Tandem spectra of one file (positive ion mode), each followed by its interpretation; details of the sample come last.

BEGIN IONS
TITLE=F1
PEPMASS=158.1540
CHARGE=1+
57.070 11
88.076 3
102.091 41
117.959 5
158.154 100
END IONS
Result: Likely formula C9H19NO ([M+H]+, ion C9H20NO+). (p = 0.99). tR 274 s.
Peaks: 158.154 = precursor; 102.091 = C5H12NO+ (C4H8 lost); 88.076 = C4H10NO+ (C5H10 lost); 57.070 = C4H9+

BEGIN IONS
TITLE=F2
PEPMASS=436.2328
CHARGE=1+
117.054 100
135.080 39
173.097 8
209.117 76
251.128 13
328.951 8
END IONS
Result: Likely formula C23H30O7 ([M+NH4]+, ion C23H34NO7+). Class: Benzene and substituted derivatives. (p = 1.00). tR 274 s.
Chance of each structure for C23H30O7 [M+NH4]+: CC(=O)OCC(O)COc1ccc(C(C)(C)c2ccc(OCC(O)CO)cc2)cc1 (in silico) (0.20); CC(=O)OC(CO)COc1ccc(C(C)(C)c2ccc(OCC(O)CO)cc2)cc1 (in silico) (0.04); other (0.76)
Peaks: 251.128 = C14H19O4+; 209.117 = C12H17O3+; 173.097 = C12H13O+; 135.080 = C9H11O+; 117.054 = C5H9O3+

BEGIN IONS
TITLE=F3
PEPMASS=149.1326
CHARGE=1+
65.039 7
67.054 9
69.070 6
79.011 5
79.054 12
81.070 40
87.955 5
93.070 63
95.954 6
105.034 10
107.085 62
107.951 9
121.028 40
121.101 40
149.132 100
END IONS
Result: Ion formula C11H17+; adduct and structure open. (p = 1.00). tR 272 s.
Peaks: 149.132 = precursor; 121.101 = C9H13+ (C2H4 lost); 107.085 = C8H11+ (C3H6 lost); 93.070 = C7H9+ (C4H8 lost); 81.070 = C6H9+ (C5H8 lost); 79.054 = C6H7+ (C5H10 lost); 69.070 = C5H9+ (C6H8 lost); 67.054 = C5H7+ (C6H10 lost); 65.039 = C5H5+ (C6H12 lost)

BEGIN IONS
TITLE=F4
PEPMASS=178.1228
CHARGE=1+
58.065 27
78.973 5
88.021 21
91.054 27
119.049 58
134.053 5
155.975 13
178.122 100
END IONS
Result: Ion formula C11H16NO+; adduct and structure open. (p = 1.00). tR 276 s.
Chance of each structure for C11H16NO [M]+: (3-formylphenyl)methyl-trimethylazanium, C[N+](C)(C)Cc1cccc(C=O)c1 (0.34); (2-formylphenyl)methyl-trimethylazanium, C[N+](C)(C)Cc1ccccc1C=O (0.27); trimethyl(phenacyl)azanium, C[N+](C)(C)CC(=O)c1ccccc1 (0.16); (4-formylphenyl)methyl-trimethylazanium, C[N+](C)(C)Cc1ccc(C=O)cc1 (0.04); other (0.19)
Peaks: 178.122 = precursor; 119.049 = C8H7O+ (C3H9N lost); 91.054 = C7H7+ (C4H9NO lost); 58.065 = C3H8N+

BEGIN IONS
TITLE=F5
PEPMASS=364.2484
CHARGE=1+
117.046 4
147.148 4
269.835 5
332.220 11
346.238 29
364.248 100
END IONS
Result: Ion formula C21H34NO4+; adduct and structure open. (p = 0.97). tR 246 s.
Chance of each structure for C21H33NO4 [M+H]+: Cardiopetalidine, CCN1CC2(C)CCC(O)C34C5CC6CCC(O)(C5C6O)C(O)(CC23)C14 (0.12); COc1cc2c(cc1OCCCO)CCN1CC(CC(C)C)C(O)CC21 (0.06); CCN1CC2(C)CCC(O)C34C1C(CC23)C1(O)CC2(OC)CC4C21CO (0.06); CCN1CC2(C)CCC(O)C34C5CC6C(O)CC(O)(C(CC23)C14)C5C6O (0.04); other (0.72)
Peaks: 364.248 = precursor; 346.238 = C21H32NO3+ (H2O lost); 332.220 = C20H30NO3+ (CH4O lost)

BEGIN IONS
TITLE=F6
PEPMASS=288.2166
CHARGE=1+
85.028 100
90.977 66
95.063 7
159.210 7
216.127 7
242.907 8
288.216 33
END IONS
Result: Ion formula C15H30NO4+; adduct and structure open. (p = 0.98). tR 234 s.
Peaks: 288.216 = precursor; 85.028 = C4H5O2+

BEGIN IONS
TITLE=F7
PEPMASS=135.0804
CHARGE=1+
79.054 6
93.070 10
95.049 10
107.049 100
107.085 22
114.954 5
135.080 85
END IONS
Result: Ion formula C9H11O+; adduct and structure open. (p = 1.00). tR 239 s.
Peaks: 135.080 = precursor; 107.085 = C8H11+ (CO lost); 107.049 = C7H7O+ (C2H4 lost); 95.049 = C6H7O+ (C3H4 lost); 93.070 = C7H9+ (C2H2O lost); 79.054 = C6H7+ (C3H4O lost)

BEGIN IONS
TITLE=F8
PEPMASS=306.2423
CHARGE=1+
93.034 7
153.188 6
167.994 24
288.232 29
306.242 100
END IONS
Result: Ion formula C19H32NO2+; adduct and structure open. (p = 0.91). tR 270 s.
Peaks: 306.242 = precursor; 288.232 = C19H30NO+ (H2O lost); 93.034 = C6H5O+

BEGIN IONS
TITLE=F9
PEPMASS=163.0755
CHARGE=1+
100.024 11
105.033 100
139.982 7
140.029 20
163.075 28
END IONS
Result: Ion formula C10H11O2+; adduct and structure open. (p = 0.94). tR 249 s.
Chance of each structure: 3-hydroxypropyl benzoate, O=C(OCCCO)c1ccccc1 as [M+H-H2O]+ (0.05); Benzoylacetone, CC(=O)CC(=O)c1ccccc1 as [M+H]+ (0.05); Allyl benzoate, C=CCOC(=O)c1ccccc1 as [M+H]+ (0.04); other (0.86)
Peaks: 163.075 = precursor; 105.033 = C7H5O+ (C3H6O lost)

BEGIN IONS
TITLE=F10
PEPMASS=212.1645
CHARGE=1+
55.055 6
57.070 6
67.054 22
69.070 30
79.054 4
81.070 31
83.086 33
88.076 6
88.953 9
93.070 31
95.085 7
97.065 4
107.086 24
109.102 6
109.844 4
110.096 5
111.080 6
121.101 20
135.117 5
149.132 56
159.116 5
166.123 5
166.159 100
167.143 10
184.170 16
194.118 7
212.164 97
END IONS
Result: Ion formula C12H22NO2+; adduct and structure open. (p = 1.00). tR 236 s.
Peaks: 212.164 = precursor; 184.170 = C11H22NO+ (CO lost); 167.143 = C11H19O+ (CH3NO lost); 166.159 = C11H20N+ (CH2O2 lost); 166.123 = C10H16NO+ (C2H6O lost); 159.116 = C12H15+ (2 H2O + NH3 lost); 149.132 = C11H17+ (CH5NO2 lost); 135.117 = C10H15+ (C2H7NO2 lost); 121.101 = C9H13+ (C3H9NO2 lost); 111.080 = C7H11O+; 110.096 = C7H12N+; 109.102 = C8H13+; 107.086 = C8H11+; 97.065 = C6H9O+; 95.085 = C7H11+; 93.070 = C7H9+; 88.076 = C4H10NO+; 83.086 = C6H11+; 81.070 = C6H9+; 79.054 = C6H7+; 69.070 = C5H9+; 67.054 = C5H7+; 57.070 = C4H9+; 55.055 = C4H7+

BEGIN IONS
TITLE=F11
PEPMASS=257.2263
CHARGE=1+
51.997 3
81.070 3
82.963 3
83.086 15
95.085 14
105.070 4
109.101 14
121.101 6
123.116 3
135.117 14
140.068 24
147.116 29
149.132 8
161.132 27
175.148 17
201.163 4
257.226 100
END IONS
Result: Ion formula C19H29+; adduct and structure open. (p = 1.00). tR 267 s.
Chance of each structure: Androstane-3,17-diol, CC12CCC3C(CCC4CC(O)CCC43C)C1CCC2O as [M+H-2H2O]+ (0.16); CC12CCCC1C1CC=C3CC(O)CCC3(C)C1CC2 as [M+H-H2O]+ (0.09); CC12CCCC=C1CCC1C2CCC2(C)C(O)CCC12 as [M+H-H2O]+ (0.09); other (0.66)
Peaks: 257.226 = precursor; 201.163 = C15H21+ (C4H8 lost); 175.148 = C13H19+ (C6H10 lost); 161.132 = C12H17+ (C7H12 lost); 149.132 = C11H17+; 147.116 = C11H15+; 135.117 = C10H15+; 123.116 = C9H15+; 121.101 = C9H13+; 109.101 = C8H13+; 105.070 = C8H9+; 95.085 = C7H11+; 83.086 = C6H11+; 81.070 = C6H9+

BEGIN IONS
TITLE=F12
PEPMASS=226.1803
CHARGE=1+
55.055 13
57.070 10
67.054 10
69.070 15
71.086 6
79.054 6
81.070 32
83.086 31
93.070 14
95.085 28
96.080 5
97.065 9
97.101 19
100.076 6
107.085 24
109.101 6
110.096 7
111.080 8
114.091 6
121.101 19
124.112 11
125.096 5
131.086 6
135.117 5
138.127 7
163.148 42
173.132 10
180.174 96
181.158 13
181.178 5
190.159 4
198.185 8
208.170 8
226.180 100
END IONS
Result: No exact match. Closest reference: FA 13:1;O2 ([M+H-H2O]+ 227.1642), shifted by -0.9840 (+HN -O). That gives C13H24NO2+. Suggests O replaced by NH (such as acid to amide). The link is tentative. tR 258 s.
Peaks: 226.180 = precursor; 181.158 = C12H21O+ (CH3NO lost); 180.174 = C12H22N+ (CH2O2 lost); 163.148 = C12H19+ (CH5NO2 lost); 138.127 = C9H16N+ (C4H8O2 lost); 135.117 = C10H15+ (C3H9NO2 lost); 125.096 = C8H13O+; 124.112 = C8H14N+; 121.101 = C9H13+; 114.091 = C6H12NO+; 111.080 = C7H11O+; 110.096 = C7H12N+; 109.101 = C8H13+; 107.085 = C8H11+; 100.076 = C5H10NO+; 97.101 = C7H13+; 97.065 = C6H9O+; 96.080 = C6H10N+; 95.085 = C7H11+; 93.070 = C7H9+; 83.086 = C6H11+; 81.070 = C6H9+; 79.054 = C6H7+; 71.086 = C5H11+; 69.070 = C5H9+; 67.054 = C5H7+; 57.070 = C4H9+; 55.055 = C4H7+

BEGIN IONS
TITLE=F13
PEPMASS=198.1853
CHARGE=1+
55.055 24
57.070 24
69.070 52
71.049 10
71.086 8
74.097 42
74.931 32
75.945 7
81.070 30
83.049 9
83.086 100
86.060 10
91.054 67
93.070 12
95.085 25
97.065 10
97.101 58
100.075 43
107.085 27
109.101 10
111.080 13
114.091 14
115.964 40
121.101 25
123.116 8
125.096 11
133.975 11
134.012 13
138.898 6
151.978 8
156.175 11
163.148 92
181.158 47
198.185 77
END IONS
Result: Ion formula C12H24NO+; adduct and structure open. Class: Fatty Acyls. (p = 1.00). tR 257 s.
Chance of each structure for C12H25NO2 [M+H-H2O]+: 3-hydroxydodecanamide, CCCCCCCCCC(O)CC(N)=O (0.07); CCCCCCC(O)CCCCC(N)=O (in silico) (0.03); other (0.90)
Peaks: 198.185 = precursor; 181.158 = C12H21O+ (NH3 lost); 163.148 = C12H19+ (H2O + NH3 lost); 156.175 = C10H22N+ (C2H2O lost); 125.096 = C8H13O+ (C4H11N lost); 123.116 = C9H15+ (C3H9NO lost); 121.101 = C9H13+ (C3H11NO lost); 114.091 = C6H12NO+ (C6H12 lost); 111.080 = C7H11O+ (C5H13N lost); 109.101 = C8H13+ (C4H11NO lost); 107.085 = C8H11+ (C4H13NO lost); 100.075 = C5H10NO+ (C7H14 lost); 97.101 = C7H13+; 97.065 = C6H9O+; 95.085 = C7H11+; 93.070 = C7H9+; 91.054 = C7H7+; 86.060 = C4H8NO+; 83.086 = C6H11+; 83.049 = C5H7O+; 81.070 = C6H9+; 74.097 = C4H12N+; 71.086 = C5H11+; 71.049 = C4H7O+; 69.070 = C5H9+; 57.070 = C4H9+; 55.055 = C4H7+

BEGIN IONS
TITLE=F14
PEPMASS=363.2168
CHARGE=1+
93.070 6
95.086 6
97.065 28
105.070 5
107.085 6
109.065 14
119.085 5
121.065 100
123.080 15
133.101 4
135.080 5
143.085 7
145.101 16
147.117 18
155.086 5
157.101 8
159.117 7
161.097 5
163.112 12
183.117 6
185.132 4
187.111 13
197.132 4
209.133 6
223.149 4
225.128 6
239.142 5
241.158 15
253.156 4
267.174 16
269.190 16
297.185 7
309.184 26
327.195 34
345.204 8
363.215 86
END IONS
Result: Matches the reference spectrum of Hydrocortisone. Formula C21H30O5, ion [M+H]+, structure CC12CCC(=O)C=C1CCC1C2C(O)CC2(C)C1CCC2(O)C(=O)CO. tR 230 s.
Peaks: 363.215 = precursor; 345.204 = C21H29O4+ (H2O lost); 327.195 = C21H27O3+ (2 H2O lost); 309.184 = C21H25O2+ (3 H2O lost); 297.185 = C20H25O2+ (CH6O3 lost); 269.190 = C19H25O+ (C2H6O4 lost); 267.174 = C19H23O+ (C2H8O4 lost); 241.158 = C17H21O+; 187.111 = C13H15O+; 185.132 = C14H17+; 183.117 = C14H15+; 163.112 = C11H15O+; 161.097 = C11H13O+; 159.117 = C12H15+; 157.101 = C12H13+; 155.086 = C12H11+; 147.117 = C11H15+; 145.101 = C11H13+; 143.085 = C11H11+; 135.080 = C9H11O+; 123.080 = C8H11O+; 121.065 = C8H9O+; 119.085 = C9H11+; 109.065 = C7H9O+; 105.070 = C8H9+; 97.065 = C6H9O+; 93.070 = C7H9+

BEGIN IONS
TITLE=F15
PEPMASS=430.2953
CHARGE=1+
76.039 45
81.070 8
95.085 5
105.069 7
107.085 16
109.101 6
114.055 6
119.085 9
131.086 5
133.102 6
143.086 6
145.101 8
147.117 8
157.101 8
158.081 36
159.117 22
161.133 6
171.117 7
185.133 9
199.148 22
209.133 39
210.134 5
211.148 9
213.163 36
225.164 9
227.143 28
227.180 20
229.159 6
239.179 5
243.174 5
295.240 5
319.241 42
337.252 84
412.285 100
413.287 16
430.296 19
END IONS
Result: C26H43NO6, seen as [M+H-2H2O]+. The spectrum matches glycocholic acid, CC(CCC(=O)NCC(=O)O)C1CCC2C3C(O)CC4CC(O)CCC4(C)C3CC(O)C12C (MSI level 2). tR 269 s.
Peaks: 430.296 = precursor; 412.285 = C26H38NO3+ (H2O lost); 337.252 = C24H33O+ (C2H7NO3 lost); 319.241 = C24H31+; 243.174 = C17H23O+; 239.179 = C18H23+; 229.159 = C16H21O+; 227.180 = C17H23+; 227.143 = C16H19O+; 225.164 = C17H21+; 213.163 = C16H21+; 211.148 = C16H19+; 209.133 = C16H17+; 199.148 = C15H19+; 185.133 = C14H17+; 171.117 = C13H15+; 161.133 = C12H17+; 159.117 = C12H15+; 158.081 = C7H12NO3+; 157.101 = C12H13+; 147.117 = C11H15+; 145.101 = C11H13+; 143.086 = C11H11+; 133.102 = C10H13+; 131.086 = C10H11+; 119.085 = C9H11+; 109.101 = C8H13+; 107.085 = C8H11+; 105.069 = C8H9+; 95.085 = C7H11+; 81.070 = C6H9+; 76.039 = C2H6NO2+

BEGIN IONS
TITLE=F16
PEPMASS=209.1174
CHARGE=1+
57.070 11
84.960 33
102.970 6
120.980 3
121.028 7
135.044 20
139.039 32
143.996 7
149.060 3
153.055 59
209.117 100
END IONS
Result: Ion formula C12H17O3+; adduct and structure open. (p = 1.00). tR 269 s.
Chance of each structure for C12H16O3 [M+H]+: 1-(2,4-dihydroxyphenyl)-3-methylpentan-1-one, CCC(C)CC(=O)c1ccc(O)cc1O (0.11); 1-(2,4-dihydroxyphenyl)-3,3-dimethylbutan-1-one, CC(C)(C)CC(=O)c1ccc(O)cc1O (0.03); other (0.86)
Peaks: 209.117 = precursor; 153.055 = C8H9O3+ (C4H8 lost); 149.060 = C9H9O2+ (C3H8O lost); 139.039 = C7H7O3+ (C5H10 lost); 135.044 = C8H7O2+ (C4H10O lost); 121.028 = C7H5O2+ (C5H12O lost); 57.070 = C4H9+

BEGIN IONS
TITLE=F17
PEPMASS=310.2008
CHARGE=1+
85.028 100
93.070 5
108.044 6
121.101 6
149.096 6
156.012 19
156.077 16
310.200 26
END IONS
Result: Ion formula C17H28NO4+; adduct and structure open. (p = 0.94). tR 232 s.
Peaks: 310.200 = precursor; 149.096 = C10H13O+; 121.101 = C9H13+; 108.044 = C6H6NO+; 93.070 = C7H9+; 85.028 = C4H5O2+

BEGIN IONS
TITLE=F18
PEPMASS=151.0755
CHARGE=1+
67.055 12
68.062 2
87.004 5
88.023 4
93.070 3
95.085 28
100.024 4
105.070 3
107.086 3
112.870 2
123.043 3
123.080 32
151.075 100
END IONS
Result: Ion formula C9H11O2+; adduct and structure open. (p = 1.00). tR 256 s.
Peaks: 151.075 = precursor; 123.080 = C8H11O+ (CO lost); 123.043 = C7H7O2+ (C2H4 lost); 107.086 = C8H11+ (CO2 lost); 105.070 = C8H9+ (CH2O2 lost); 95.085 = C7H11+ (C2O2 lost); 93.070 = C7H9+ (C2H2O2 lost); 67.055 = C5H7+ (C4H4O2 lost)

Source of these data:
Organism or sample type: Homo sapiens
Mass spectrometer: Q Exactive
Time: Visit2
Clinical group: sleep deprivation
Method: C18 positive mode Q Exactive
Extract: methanol-water (4:1)
Material: blood plasma
Sampling clock time: 23:15
Title: ONR Primary - Human-Plasma
Repository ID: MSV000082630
